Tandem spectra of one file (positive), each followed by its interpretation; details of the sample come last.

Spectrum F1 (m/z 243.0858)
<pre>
140.046,26
155.068,100 "C8H11O3+ loss of C3H4O3"
165.053,20 "C9H9O3+ loss of C2H6O3"
173.078,40
181.047,61 "C9H9O4+ loss of C2H6O2"
193.046,47
197.080,18 "C10H13O4+ loss of CH2O2"
207.063,20 "C11H11O4+ loss of 2 H2O"
225.076,51 "C11H13O5+ loss of H2O"
243.085,100 "C11H15O6+ (precursor)"
</pre>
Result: The ion is C11H15O6+. Estimated probability 0.97. tR 1.9 min.
Possible structures for C11H14O6 [M+H]+ (probability): 2,3-dihydroxy-1-(4-hydroxy-3,5-dimethoxyphenyl)propan-1-one, COc1cc(C(=O)C(O)CO)cc(OC)c1O: 33%; COc1cc(C(=O)C(O)CO)cc(CO)c1O: 9%; 4-hydroxy-2-(2-hydroxyethyl)-3,5-dimethoxybenzoic acid, COc1cc(C(=O)O)c(CCO)c(OC)c1O: 5%; something else: 53%

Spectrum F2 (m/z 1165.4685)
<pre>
249.112,100 "C14H17O4+"
250.115,15
251.126,7 "C14H19O4+"
267.123,87 "C14H19O5+"
268.126,15
269.130,2
411.164,3
421.186,5
429.174,2
</pre>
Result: The ion is C56H77O26+. Estimated probability 1.00. tR 2.5 min.
Possible structures for C28H38O13 [2M+H]+ (probability): Lyoniresinol 9'-glucoside, COc1cc(C2c3c(cc(OC)c(O)c3OC)CC(CO)C2COC2OC(CO)C(O)C(O)C2O)cc(OC)c1O: 30%; Lyoniresinol 9-glucoside, COc1cc(C2c3c(cc(OC)c(O)c3OC)CC(COC3OC(CO)C(O)C(O)C3O)C2CO)cc(OC)c1O: 12%; COc1cc(C2c3c(cc(OC)c(OC)c3O)CC(COC3OC(CO)C(O)C(O)C3O)C2CO)cc(O)c1OC: 3%; something else: 55%

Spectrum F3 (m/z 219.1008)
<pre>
105.027,5
145.063,5 "C10H9O+ loss of C3H6O2"
157.062,5
159.079,5 "C11H11O+ loss of C2H4O2"
174.065,16
175.073,8 "C11H11O2+ loss of C2H4O"
187.076,10 "C12H11O2+ loss of CH4O"
189.090,27 "C12H13O2+ loss of CH2O"
201.090,9 "C13H13O2+ loss of H2O"
219.102,100 "C13H15O3+ (precursor)"
</pre>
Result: The ion is C13H15O3+. Estimated probability 0.96. tR 2.5 min.
Possible structures for C13H16O4 [M+H-H2O]+ (probability): CC(=O)c1ccc2c(c1)C(O)C(C(C)(C)O)O2: 20%; something else: 80%

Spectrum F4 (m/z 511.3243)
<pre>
181.050,5 "C9H9O4+"
252.094,2
265.141,16
267.158,100
268.158,15
269.164,2
283.148,4
309.168,3
509.240,3
</pre>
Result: The ion is C26H48NaO8+. Estimated probability 0.98. tR 2.6 min.

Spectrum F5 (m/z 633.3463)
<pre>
171.100,21 "C9H15O3+"
227.126,100 "C12H19O4+"
245.139,25
415.230,73
427.234,57
445.245,88
569.333,38
570.333,26
615.337,46 "C38H45F2N2O3+ loss of H2O"
631.343,32
</pre>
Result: Formula only (level 4): C38H46F2N2O4, [M+H]+. tR 3.8 min.

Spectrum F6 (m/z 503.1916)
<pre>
105.030,5
149.057,100 "C9H9O2+"
150.058,10
193.085,17 "C11H13O3+"
293.103,15 "C15H17O6+"
337.130,15 "C17H21O7+"
353.199,3
395.182,3
500.268,3
501.283,9
</pre>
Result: Ion C26H31O10+, likely [M+H]+ of C26H30O10; structure open. Estimated probability 0.95. tR 4.2 min.
Possible structures for C26H30O10 [M+H]+ (probability): O=C(CCC(=O)OCCOCCOC(=O)c1ccccc1)OCCOCCOC(=O)c1ccccc1 (in silico): 22%; something else: 78%

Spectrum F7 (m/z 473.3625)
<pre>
123.113,7
205.196,24 "C15H25+"
206.199,7
299.256,7 "C18H35O3+"
343.267,7
363.167,7
427.356,100 "C29H47O2+ loss of CH2O2"
428.361,24
429.360,8
471.357,8
</pre>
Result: The ion is C30H49O4+. Estimated probability 0.98. tR 5.7 min.

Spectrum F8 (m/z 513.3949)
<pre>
149.131,18 "C11H17+"
175.148,25 "C13H19+"
191.179,49 "C14H23+"
203.178,86 "C15H23+"
213.113,23 "C11H17O4+"
263.195,30
393.360,21
453.377,37
511.391,49
513.391,100 "C33H53O4+ (precursor)"
</pre>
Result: The ion is C33H53O4+. Estimated probability 0.94. tR 5.7 min.

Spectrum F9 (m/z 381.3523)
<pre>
81.065,4
133.098,7
145.099,10 "C11H13+"
147.115,3 "C11H15+"
159.115,10 "C12H15+"
173.133,4 "C13H17+"
241.198,3
255.216,3
261.256,3 "C19H33+"
381.352,100 "C28H45+ (precursor)"
</pre>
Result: The ion is C28H45+. Estimated probability 0.97. tR 5.8 min.

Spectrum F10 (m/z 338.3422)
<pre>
83.079,5
97.097,6
128.104,5
135.115,7 "C10H15+"
177.163,5 "C13H21+"
184.168,5 "C11H22NO+"
303.303,12 "C22H39+ loss of H2O + NH3"
321.315,22 "C22H41O+ loss of NH3"
322.320,8
338.342,100 "C22H44NO+ (precursor)"
</pre>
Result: [M+H]+ of FA 22:1 amide, C22H43NO. Estimated probability 0.95. tR 5.9 min.

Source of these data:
Organism: Homo sapiens
Mass spectrometer: maXis
Study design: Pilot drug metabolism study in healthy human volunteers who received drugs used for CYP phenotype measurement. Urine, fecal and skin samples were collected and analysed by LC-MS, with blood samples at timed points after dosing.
Sample metadata: material: skin; clinical group: healthy
Title: DrugMetabolism
Tags: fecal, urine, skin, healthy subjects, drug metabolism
